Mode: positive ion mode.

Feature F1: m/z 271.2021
1) Masse 198.1130, Int. 100 "C10H16NO3+"
2) Masse 271.2021, Int. 100 "C14H27N2O3+ precursor"
3) Masse 58.0657, Int. 71 "C3H8N+"
4) Masse 84.0810, Int. 63 "C5H10N+"
5) Masse 123.1171, Int. 58 "C9H15+"
6) Masse 70.0656, Int. 49 "C4H8N+"
7) Masse 254.1759, Int. 23 "C14H24NO3+"
8) Masse 211.1440, Int. 21 "C11H19N2O2+"
9) Masse 115.0389, Int. 19 "C5H7O3+"
10) Masse 132.0658, Int. 12 "C5H10NO3+"
11) Masse 72.0812, Int. 7 "C4H10N+"
12) Masse 155.0818, Int. 7 "C7H11N2O2+"
13) Masse 112.0760, Int. 6 "C6H10NO+"
14) Masse 183.1485, Int. 6
15) Masse 138.0549, Int. 6 "C7H8NO2+"
16) Masse 86.0601, Int. 6 "C4H8NO+"
17) Masse 212.1476, Int. 6
18) Masse 140.0708, Int. 5 "C7H10NO2+"
19) Masse 116.0710, Int. 5 "C5H10NO2+"
20) Masse 199.1160, Int. 5
21) Masse 100.0756, Int. 5 "C5H10NO+"
22) Masse 113.0718, Int. 4 "C5H9N2O+"
23) Masse 177.8339, Int. 4
24) Masse 140.1437, Int. 4 "C9H18N+"
25) Masse 183.0768, Int. 4
26) Masse 264.2117, Int. 4
27) Masse 140.0004, Int. 4
Annotation?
Ion C14H27N2O3+, likely [M+H]+ of C14H26N2O3; structure open. (p = 0.98). tR 47 s.
Ranked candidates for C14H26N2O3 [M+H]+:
  0.19 COC(=O)CCC(=O)NC1CC(C)(C)NC(C)(C)C1
  0.13 CC1(C)CC(NC(=O)CCCC(=O)O)CC(C)(C)N1
  0.68 other

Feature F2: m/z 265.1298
1) Masse 115.0869, Int. 100 "C5H11N2O+"
2) Masse 70.0655, Int. 42 "C4H8N+"
3) Masse 151.0506, Int. 17 "C7H7N2O2+"
4) Masse 94.0289, Int. 13 "C5H4NO+"
5) Masse 172.1083, Int. 8 "C7H14N3O2+"
6) Masse 123.0558, Int. 7 "C6H7N2O+"
7) Masse 155.0815, Int. 7 "C7H11N2O2+"
8) Masse 127.0869, Int. 6 "C6H11N2O+"
9) Masse 169.0858, Int. 5 "C9H13O3+"
10) Masse 80.0496, Int. 4
11) Masse 215.9398, Int. 3
12) Masse 191.1164, Int. 2
13) Masse 188.8810, Int. 2
14) Masse 137.8301, Int. 2
15) Masse 194.0925, Int. 2
Which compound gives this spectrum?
Ion formula C12H17N4O3+; adduct and structure open. (p = 0.98). tR 61 s.

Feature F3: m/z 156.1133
1) Masse 86.0966, Int. 100 "C5H12N+"
2) Masse 156.1135, Int. 71 "C7H14N3O+ precursor"
3) Masse 128.1183, Int. 22 "C6H14N3+"
4) Masse 138.0918, Int. 16
5) Masse 114.0919, Int. 11 "C6H12NO+"
6) Masse 97.0649, Int. 8 "C6H9O+"
7) Masse 84.0810, Int. 7 "C5H10N+"
8) Masse 96.0808, Int. 5 "C6H10N+"
9) Masse 112.0762, Int. 4
10) Masse 110.0603, Int. 4
11) Masse 114.0556, Int. 4
12) Masse 98.0602, Int. 4
13) Masse 99.0444, Int. 3
14) Masse 70.0656, Int. 3
15) Masse 58.0655, Int. 3
16) Masse 67.0547, Int. 3
17) Masse 110.0964, Int. 3
18) Masse 95.0858, Int. 3
19) Masse 124.0761, Int. 3
20) Masse 139.0391, Int. 3
21) Masse 86.0604, Int. 3
22) Masse 79.0547, Int. 3
23) Masse 85.0651, Int. 2
24) Masse 109.1010, Int. 2
25) Masse 69.0340, Int. 2
26) Masse 71.9432, Int. 2
27) Masse 148.9956, Int. 2
Best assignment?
Ion C7H14N3O+, likely [M+H]+ of C7H13N3O; structure open. (p = 0.95). tR 56 s.
Ranked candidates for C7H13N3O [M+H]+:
  0.23 2-amino-4-(2-methylpropyl)-1,4-dihydroimidazol-5-one, CC(C)CC1N=C(N)NC1=O
  0.08 2-amino-4-butyl-1,4-dihydroimidazol-5-one, CCCCC1N=C(N)NC1=O
  0.04 4-imino-5-(2-methylpropyl)imidazolidin-2-one, CC(C)CC1NC(=O)NC1=N
  0.65 other

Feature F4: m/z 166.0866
1) Masse 107.0494, Int. 100 "C7H7O+"
2) Masse 84.9599, Int. 57
3) Masse 166.0864, Int. 28 "C9H12NO2+ precursor"
4) Masse 148.1123, Int. 9
5) Masse 108.0446, Int. 6 "C6H6NO+"
6) Masse 70.0654, Int. 6 "C4H8N+"
7) Masse 125.0712, Int. 5
8) Masse 125.9867, Int. 4
9) Masse 105.0335, Int. 4
10) Masse 138.0922, Int. 4
11) Masse 120.0809, Int. 4
12) Masse 102.9703, Int. 4
13) Masse 121.0652, Int. 3
14) Masse 149.0594, Int. 3
15) Masse 94.0291, Int. 3
16) Masse 108.0807, Int. 3
17) Masse 149.1075, Int. 3
18) Masse 85.0397, Int. 3
19) Masse 124.0759, Int. 3
20) Masse 149.0706, Int. 3
21) Masse 122.0967, Int. 2
22) Masse 148.0763, Int. 2
23) Masse 134.0970, Int. 2
24) Masse 123.0922, Int. 2
25) Masse 142.9676, Int. 2
Best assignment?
Ion formula C9H12NO2+; adduct and structure open. (p = 0.99). tR 58 s.

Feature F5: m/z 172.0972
1) Masse 154.0866, Int. 100 "C8H12NO2+"
2) Masse 111.0807, Int. 20 "C7H11O+"
3) Masse 125.0966, Int. 15
4) Masse 100.1122, Int. 11 "C6H14N+"
5) Masse 97.0648, Int. 11 "C6H9O+"
6) Masse 69.0704, Int. 10 "C5H9+"
7) Masse 126.0922, Int. 9 "C7H12NO+"
8) Masse 107.0858, Int. 6
9) Masse 83.0858, Int. 6 "C6H11+"
10) Masse 93.0700, Int. 5 "C7H9+"
11) Masse 130.9667, Int. 5
12) Masse 153.0915, Int. 4
13) Masse 111.0443, Int. 4
14) Masse 95.0494, Int. 4
15) Masse 112.0842, Int. 4
16) Masse 84.9599, Int. 4
17) Masse 155.0896, Int. 3
18) Masse 55.0548, Int. 3
19) Masse 141.0551, Int. 3
20) Masse 127.0758, Int. 3
21) Masse 148.9773, Int. 3
22) Masse 126.0996, Int. 3
23) Masse 172.0982, Int. 3 "C8H14NO3+ precursor"
24) Masse 113.0600, Int. 2
25) Masse 58.0294, Int. 2
26) Masse 70.0658, Int. 2
27) Masse 153.0750, Int. 2
28) Masse 72.0812, Int. 2
Best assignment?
Ion C8H14NO3+, likely [M+H]+ of C8H13NO3; structure open. (p = 0.96). tR 84 s.

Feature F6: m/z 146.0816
1) Masse 70.0656, Int. 100 "C4H8N+"
2) Masse 114.0553, Int. 47 "C5H8NO2+"
3) Masse 102.0916, Int. 45 "C5H12NO+"
4) Masse 85.0650, Int. 23 "C5H9O+"
5) Masse 53.0392, Int. 7 "C4H5+"
6) Masse 100.1122, Int. 5
7) Masse 146.0811, Int. 5 "C6H12NO3+ precursor"
8) Masse 96.0445, Int. 5 "C5H6NO+"
9) Masse 128.0710, Int. 4
10) Masse 87.0681, Int. 4
11) Masse 86.0602, Int. 3
Annotation?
Ion C6H12NO3+, likely [M+H]+ of C6H11NO3; structure open. (p = 0.90). tR 74 s.

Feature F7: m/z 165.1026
1) Masse 165.1026, Int. 100 "C9H13N2O+ precursor"
2) Masse 94.0288, Int. 7 "C5H4NO+"
3) Masse 137.0715, Int. 5 "C7H9N2O+"
4) Masse 137.1080, Int. 4 "C8H13N2+"
5) Masse 147.0920, Int. 4 "C9H11N2+"
6) Masse 120.0812, Int. 4 "C8H10N+"
7) Masse 105.0339, Int. 3 "C7H5O+"
8) Masse 134.0972, Int. 3
9) Masse 148.0761, Int. 3 "C9H10NO+"
10) Masse 82.0655, Int. 3 "C5H8N+"
11) Masse 147.0811, Int. 2
12) Masse 70.0656, Int. 2 "C4H8N+"
13) Masse 119.0856, Int. 2
14) Masse 124.0762, Int. 2 "C7H10NO+"
15) Masse 136.0770, Int. 1 "C8H10NO+"
16) Masse 59.0498, Int. 1 "C3H7O+"
17) Masse 142.9679, Int. 1
18) Masse 105.0704, Int. 1 "C8H9+"
19) Masse 110.0601, Int. 1 "C6H8NO+"
20) Masse 51.0184, Int. 1
What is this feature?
Ion formula C9H13N2O+; adduct and structure open. (p = 0.99). tR 46 s.

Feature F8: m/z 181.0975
1) Masse 70.0655, Int. 100 "C4H8N+"
2) Masse 153.1025, Int. 90 "C8H13N2O+"
3) Masse 181.0974, Int. 62 "C9H13N2O2+ precursor"
4) Masse 112.0396, Int. 22 "C5H6NO2+"
5) Masse 84.0446, Int. 18 "C4H6NO+"
6) Masse 111.9683, Int. 12
7) Masse 55.0184, Int. 11 "C3H3O+"
8) Masse 163.0868, Int. 10 "C9H11N2O+"
9) Masse 111.0918, Int. 8 "C6H11N2+"
10) Masse 135.0556, Int. 8 "C7H7N2O+"
11) Masse 136.0762, Int. 8 "C8H10NO+"
12) Masse 105.0336, Int. 8 "C7H5O+"
13) Masse 121.0652, Int. 7 "C8H9O+"
14) Masse 135.0921, Int. 6 "C8H11N2+"
15) Masse 164.0712, Int. 6 "C9H10NO2+"
16) Masse 123.0438, Int. 5 "C7H7O2+"
17) Masse 162.0908, Int. 5
18) Masse 123.0813, Int. 5
19) Masse 82.0654, Int. 5 "C5H8N+"
20) Masse 139.0869, Int. 5 "C7H11N2O+"
21) Masse 111.0557, Int. 5 "C5H7N2O+"
22) Masse 150.0554, Int. 4 "C8H8NO2+"
23) Masse 154.1061, Int. 4
24) Masse 164.1069, Int. 4
25) Masse 123.0559, Int. 3
26) Masse 103.8942, Int. 3
27) Masse 113.0210, Int. 3
28) Masse 144.1167, Int. 3
Identity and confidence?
Ion formula C9H13N2O2+; adduct and structure open. (p = 0.99). tR 65 s.

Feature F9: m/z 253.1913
1) Masse 253.1913, Int. 100 "C14H25N2O2+ precursor"
2) Masse 123.1171, Int. 55 "C9H15+"
3) Masse 180.1023, Int. 46 "C10H14NO2+"
4) Masse 70.0657, Int. 7 "C4H8N+"
5) Masse 236.1647, Int. 4 "C14H22NO2+"
6) Masse 181.1049, Int. 3
7) Masse 165.0671, Int. 2
8) Masse 58.0656, Int. 2 "C3H8N+"
9) Masse 124.1209, Int. 2
10) Masse 236.1415, Int. 2
11) Masse 115.0870, Int. 2
12) Masse 127.0847, Int. 2
13) Masse 98.0601, Int. 2
14) Masse 72.0811, Int. 2
15) Masse 105.0344, Int. 1
16) Masse 193.0284, Int. 1
17) Masse 110.0602, Int. 1
18) Masse 130.1212, Int. 1
19) Masse 99.9016, Int. 1
20) Masse 122.0604, Int. 1
Annotation?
Ion C14H25N2O2+, likely [M+H]+ of C14H24N2O2; structure open. (p = 0.87). tR 75 s.
Ranked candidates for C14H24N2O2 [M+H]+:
  0.13 1-(2,2,6,6-tetramethylpiperidin-4-yl)piperidine-2,6-dione, CC1(C)CC(N2C(=O)CCCC2=O)CC(C)(C)N1
  0.12 CC1CC(=O)N(C2CC(C)(C)NC(C)(C)C2)C1=O
  0.75 other

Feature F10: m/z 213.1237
1) Masse 213.1240, Int. 100 "C10H17N2O3+ precursor"
2) Masse 167.1182, Int. 88 "C9H15N2O+"
3) Masse 72.0811, Int. 82 "C4H10N+"
4) Masse 86.0602, Int. 46 "C4H8NO+"
5) Masse 70.0656, Int. 40 "C4H8N+"
6) Masse 109.0651, Int. 27 "C7H9O+"
7) Masse 139.1234, Int. 26 "C8H15N2+"
8) Masse 195.1136, Int. 25 "C10H15N2O2+"
9) Masse 107.0857, Int. 21 "C8H11+"
10) Masse 68.0499, Int. 20 "C4H6N+"
11) Masse 86.0966, Int. 20 "C5H12N+"
12) Masse 112.0759, Int. 20 "C6H10NO+"
13) Masse 113.0713, Int. 16 "C5H9N2O+"
14) Masse 81.0338, Int. 16 "C5H5O+"
15) Masse 100.0758, Int. 15 "C5H10NO+"
16) Masse 185.1290, Int. 14 "C9H17N2O2+"
17) Masse 114.0555, Int. 14 "C5H8NO2+"
18) Masse 140.0707, Int. 14 "C7H10NO2+"
19) Masse 99.0918, Int. 14 "C5H11N2+"
20) Masse 168.1016, Int. 13 "C9H14NO2+"
21) Masse 84.0810, Int. 12 "C5H10N+"
22) Masse 196.0960, Int. 12
23) Masse 98.0605, Int. 12 "C5H8NO+"
24) Masse 153.0912, Int. 12 "C9H13O2+"
25) Masse 169.0973, Int. 11 "C8H13N2O2+"
26) Masse 82.0655, Int. 10 "C5H8N+"
27) Masse 195.1496, Int. 10
28) Masse 137.0604, Int. 9 "C8H9O2+"
What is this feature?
Ion C10H17N2O3+, likely [M+H]+ of C10H16N2O3; structure open. (p = 0.94). tR 45 s.

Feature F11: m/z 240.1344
1) Masse 129.1026, Int. 100 "C6H13N2O+"
2) Masse 72.0812, Int. 93 "C4H10N+"
3) Masse 70.0655, Int. 48 "C4H8N+"
4) Masse 115.0870, Int. 38 "C5H11N2O+"
5) Masse 127.0870, Int. 27 "C6H11N2O+"
6) Masse 105.0335, Int. 20 "C7H5O+"
7) Masse 84.0445, Int. 17 "C4H6NO+"
8) Masse 101.0599, Int. 13 "C5H9O2+"
9) Masse 169.0610, Int. 13 "C7H9N2O3+"
10) Masse 126.0552, Int. 13 "C6H8NO2+"
11) Masse 163.0753, Int. 12 "C10H11O2+"
12) Masse 240.1336, Int. 10 "C11H18N3O3+ precursor"
13) Masse 84.0810, Int. 9 "C5H10N+"
14) Masse 222.1238, Int. 9 "C11H16N3O2+"
15) Masse 98.0602, Int. 9 "C5H8NO+"
16) Masse 223.1080, Int. 8 "C11H15N2O3+"
17) Masse 124.0761, Int. 8 "C7H10NO+"
18) Masse 195.1125, Int. 8 "C10H15N2O2+"
19) Masse 141.0664, Int. 7 "C6H9N2O2+"
20) Masse 139.0868, Int. 7 "C7H11N2O+"
21) Masse 59.0497, Int. 6 "C3H7O+"
22) Masse 149.0602, Int. 6 "C9H9O2+"
23) Masse 98.0967, Int. 6 "C6H12N+"
24) Masse 208.1092, Int. 6 "C10H14N3O2+"
25) Masse 110.0603, Int. 5 "C6H8NO+"
26) Masse 141.1025, Int. 5 "C7H13N2O+"
27) Masse 86.0965, Int. 5 "C5H12N+"
28) Masse 223.1452, Int. 5
What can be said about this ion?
Ion C11H18N3O3+, likely [M+H]+ of C11H17N3O3; structure open. (p = 0.76). tR 45 s.
Ranked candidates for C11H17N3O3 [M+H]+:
  0.21 O=C1CCC(C(=O)NCC(=O)N2CCCC2)N1
  0.79 other

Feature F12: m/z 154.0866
1) Masse 86.0967, Int. 100
2) Masse 84.0810, Int. 35 "C5H10N+"
3) Masse 114.0917, Int. 29
4) Masse 81.0338, Int. 29 "C5H5O+"
5) Masse 138.0553, Int. 28 "C7H8NO2+"
6) Masse 110.0604, Int. 25 "C6H8NO+"
7) Masse 128.1186, Int. 22
8) Masse 138.0916, Int. 22
9) Masse 97.0649, Int. 21 "C6H9O+"
10) Masse 95.0857, Int. 20 "C7H11+"
11) Masse 70.0655, Int. 18 "C4H8N+"
12) Masse 137.1078, Int. 18
13) Masse 99.0441, Int. 17 "C5H7O2+"
14) Masse 139.0870, Int. 16
15) Masse 85.0649, Int. 15 "C5H9O+"
16) Masse 114.0553, Int. 14 "C5H8NO2+"
17) Masse 71.0496, Int. 11 "C4H7O+"
18) Masse 110.0967, Int. 10 "C7H12N+"
19) Masse 102.0912, Int. 9
20) Masse 88.0760, Int. 9 "C4H10NO+"
21) Masse 112.0759, Int. 8 "C6H10NO+"
22) Masse 53.0392, Int. 8 "C4H5+"
23) Masse 111.0805, Int. 8 "C7H11O+"
24) Masse 86.0603, Int. 7 "C4H8NO+"
25) Masse 96.0808, Int. 7 "C6H10N+"
26) Masse 99.0555, Int. 7
27) Masse 109.0655, Int. 7 "C7H9O+"
28) Masse 67.0547, Int. 7 "C5H7+"
Annotation?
Ion formula C8H12NO2+; adduct and structure open. (p = 0.92). tR 52 s.

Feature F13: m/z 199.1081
1) Masse 167.0820, Int. 100 "C8H11N2O2+"
2) Masse 199.1095, Int. 77 "C9H15N2O3+ precursor"
3) Masse 70.0654, Int. 35 "C4H8N+"
4) Masse 130.9668, Int. 33
5) Masse 149.0709, Int. 30 "C8H9N2O+"
6) Masse 72.0811, Int. 28 "C4H10N+"
7) Masse 129.1023, Int. 26 "C6H13N2O+"
8) Masse 139.0867, Int. 23 "C7H11N2O+"
9) Masse 128.9512, Int. 21
10) Masse 126.0554, Int. 20 "C6H8NO2+"
11) Masse 181.1338, Int. 19
12) Masse 125.0712, Int. 19 "C6H9N2O+"
13) Masse 181.0977, Int. 19 "C9H13N2O2+"
14) Masse 86.0966, Int. 18 "C5H12N+"
15) Masse 148.9777, Int. 17
16) Masse 140.0711, Int. 15 "C7H10NO2+"
17) Masse 154.0867, Int. 14 "C8H12NO2+"
18) Masse 86.0602, Int. 12 "C4H8NO+"
19) Masse 74.0604, Int. 12 "C3H8NO+"
20) Masse 158.9485, Int. 11
21) Masse 127.0868, Int. 10 "C6H11N2O+"
22) Masse 84.0810, Int. 10 "C5H10N+"
23) Masse 69.0703, Int. 10 "C5H9+"
24) Masse 112.0758, Int. 10 "C6H10NO+"
25) Masse 176.9600, Int. 9
26) Masse 157.0977, Int. 8 "C7H13N2O2+"
27) Masse 182.0811, Int. 8 "C9H12NO3+"
28) Masse 123.0808, Int. 8
Best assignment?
Ion formula C9H15N2O3+; adduct and structure open. (p = 1.00). tR 51 s.

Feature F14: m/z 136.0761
1) Masse 136.0762, Int. 100 "C8H10NO+ precursor"
2) Masse 91.0542, Int. 12 "C7H7+"
3) Masse 119.0607, Int. 8
4) Masse 110.0604, Int. 4 "C6H8NO+"
5) Masse 119.0859, Int. 3
6) Masse 124.0399, Int. 2
7) Masse 96.0446, Int. 2 "C5H6NO+"
8) Masse 108.0810, Int. 1 "C7H10N+"
9) Masse 95.0604, Int. 1
10) Masse 52.8978, Int. 1
What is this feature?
Ion formula C8H10NO+; adduct and structure open. (p = 0.91). tR 76 s.

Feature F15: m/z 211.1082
1) Masse 211.1083, Int. 100 "C10H15N2O3+ precursor"
2) Masse 149.0601, Int. 44 "C9H9O2+"
3) Masse 105.0338, Int. 22 "C7H5O+"
4) Masse 165.1027, Int. 13 "C9H13N2O+"
5) Masse 139.0871, Int. 13 "C7H11N2O+"
6) Masse 70.0656, Int. 6 "C4H8N+"
7) Masse 117.1025, Int. 5
8) Masse 193.1346, Int. 4
9) Masse 94.0290, Int. 4 "C5H4NO+"
10) Masse 167.1180, Int. 3 "C9H15N2O+"
11) Masse 100.0755, Int. 3 "C5H10NO+"
12) Masse 193.0969, Int. 3 "C10H13N2O2+"
13) Masse 150.0630, Int. 2
14) Masse 179.0807, Int. 2
15) Masse 169.0987, Int. 2
16) Masse 123.0433, Int. 2
17) Masse 86.0965, Int. 2 "C5H12N+"
18) Masse 112.0391, Int. 2 "C5H6NO2+"
19) Masse 123.0809, Int. 2
Best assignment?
Ion C10H15N2O3+, likely [M+H]+ of C10H14N2O3; structure open. (p = 0.77). tR 79 s.
Ranked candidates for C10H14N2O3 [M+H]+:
  0.04 Cyclic-Pro-hyp, O=C1C2CC(O)CN2C(=O)C2CCCN12
  0.04 3-methyl-2-(1H-pyrrole-2-carbonylamino)butanoic acid, CC(C)C(NC(=O)c1ccc[nH]1)C(=O)O
  0.03 Pelopurin A, O=C1C2CCCN2C(=O)C2(O)CCCN12
  0.89 other

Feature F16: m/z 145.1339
1) Masse 88.1123, Int. 100 "C5H14N+"
2) Masse 145.1339, Int. 30 "C7H17N2O+ precursor"
3) Masse 100.1124, Int. 17 "C6H14N+"
4) Masse 71.0859, Int. 7 "C5H11+"
5) Masse 84.9598, Int. 5
6) Masse 121.9664, Int. 3
7) Masse 85.9634, Int. 2
8) Masse 81.0702, Int. 2
Identity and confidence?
Ion C7H17N2O+, likely [M+H]+ of C7H16N2O; structure open. (p = 0.99). tR 55 s.

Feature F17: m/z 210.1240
1) Masse 210.1246, Int. 100 "C10H16N3O2+ precursor"
2) Masse 165.1026, Int. 44 "C9H13N2O+"
3) Masse 193.0977, Int. 43 "C10H13N2O2+"
4) Masse 149.0601, Int. 36 "C9H9O2+"
5) Masse 105.0339, Int. 15 "C7H5O+"
6) Masse 87.0443, Int. 14 "C4H7O2+"
7) Masse 112.0394, Int. 12 "C5H6NO2+"
8) Masse 72.0811, Int. 11 "C4H10N+"
9) Masse 153.1027, Int. 10 "C8H13N2O+"
10) Masse 70.0655, Int. 10 "C4H8N+"
11) Masse 193.1344, Int. 6
12) Masse 84.0811, Int. 6 "C5H10N+"
13) Masse 96.0445, Int. 5 "C5H6NO+"
14) Masse 127.0869, Int. 5 "C6H11N2O+"
15) Masse 164.1073, Int. 5
16) Masse 84.0451, Int. 4 "C4H6NO+"
17) Masse 151.0760, Int. 4 "C9H11O2+"
18) Masse 151.0868, Int. 4 "C8H11N2O+"
19) Masse 179.0814, Int. 3 "C9H11N2O2+"
20) Masse 140.0348, Int. 3
21) Masse 125.0711, Int. 3 "C6H9N2O+"
22) Masse 194.1006, Int. 3
23) Masse 150.0918, Int. 3 "C9H12NO+"
24) Masse 85.9261, Int. 2
What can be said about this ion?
Ion formula C10H16N3O2+; adduct and structure open. (p = 0.97). tR 70 s.

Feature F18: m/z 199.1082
1) Masse 72.0811, Int. 100 "C4H10N+"
2) Masse 129.1025, Int. 60 "C6H13N2O+"
3) Masse 199.1101, Int. 15 "C9H15N2O3+ precursor"
4) Masse 130.9671, Int. 14
5) Masse 128.9512, Int. 13
6) Masse 148.9774, Int. 11
7) Masse 70.0655, Int. 9 "C4H8N+"
8) Masse 139.0871, Int. 7 "C7H11N2O+"
9) Masse 100.0393, Int. 6 "C4H6NO2+"
10) Masse 115.0872, Int. 6 "C5H11N2O+"
11) Masse 97.0648, Int. 6 "C6H9O+"
12) Masse 86.0966, Int. 6 "C5H12N+"
13) Masse 153.0908, Int. 6
14) Masse 153.1023, Int. 5 "C8H13N2O+"
15) Masse 100.0756, Int. 5 "C5H10NO+"
16) Masse 111.0805, Int. 5 "C7H11O+"
17) Masse 158.9490, Int. 4
18) Masse 158.9608, Int. 4
19) Masse 139.0764, Int. 4 "C8H11O2+"
20) Masse 112.0758, Int. 4 "C6H10NO+"
21) Masse 126.0918, Int. 3
22) Masse 146.9622, Int. 3
23) Masse 154.0869, Int. 3
24) Masse 78.0578, Int. 2
Annotation?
Ion formula C9H15N2O3+; adduct and structure open. Class: Carboxylic acids and derivatives. (p = 1.00). tR 81 s.

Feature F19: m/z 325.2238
1) Masse 129.1026, Int. 100 "C6H13N2O+"
2) Masse 169.1339, Int. 48 "C9H17N2O+"
3) Masse 70.0656, Int. 39 "C4H8N+"
4) Masse 72.0812, Int. 11 "C4H10N+"
5) Masse 197.1285, Int. 8 "C10H17N2O2+"
6) Masse 238.1546, Int. 8
7) Masse 130.1062, Int. 5
8) Masse 254.1496, Int. 5 "C12H20N3O3+"
9) Masse 228.1706, Int. 5 "C11H22N3O2+"
10) Masse 170.1376, Int. 4
Identity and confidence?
Ion C16H29N4O3+, likely [M+H]+ of C16H28N4O3; structure open. (p = 0.97). tR 78 s.
Ranked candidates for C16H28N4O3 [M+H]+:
  0.15 CC(C)C(NC(=O)C1CCCN1)C(=O)NCC(=O)N1CCCC1 (in silico)
  0.85 other

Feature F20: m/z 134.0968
1) Masse 134.0969, Int. 100 "C9H12N+ precursor"
2) Masse 105.0701, Int. 65 "C8H9+"
3) Masse 73.0652, Int. 41
4) Masse 117.0702, Int. 12 "C9H9+"
5) Masse 89.0599, Int. 7
6) Masse 132.0817, Int. 7
7) Masse 93.0700, Int. 6 "C7H9+"
8) Masse 91.0543, Int. 6 "C7H7+"
9) Masse 119.0733, Int. 3
10) Masse 118.0734, Int. 2
11) Masse 59.0496, Int. 2
12) Masse 94.0658, Int. 2
13) Masse 106.0655, Int. 1
14) Masse 107.0852, Int. 1
15) Masse 55.9348, Int. 1
Identity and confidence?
Ion formula C9H12N+; adduct and structure open. (p = 1.00). tR 52 s.

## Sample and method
Sample origin: Homo sapiens
Acquired on: Q Exactive
Method: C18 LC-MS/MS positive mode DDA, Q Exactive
Treatment: peroxymonosulfate bleaching
Material: tooth crown (enamel and dentin)
Title: phase 3 300 human teeth samples
Repository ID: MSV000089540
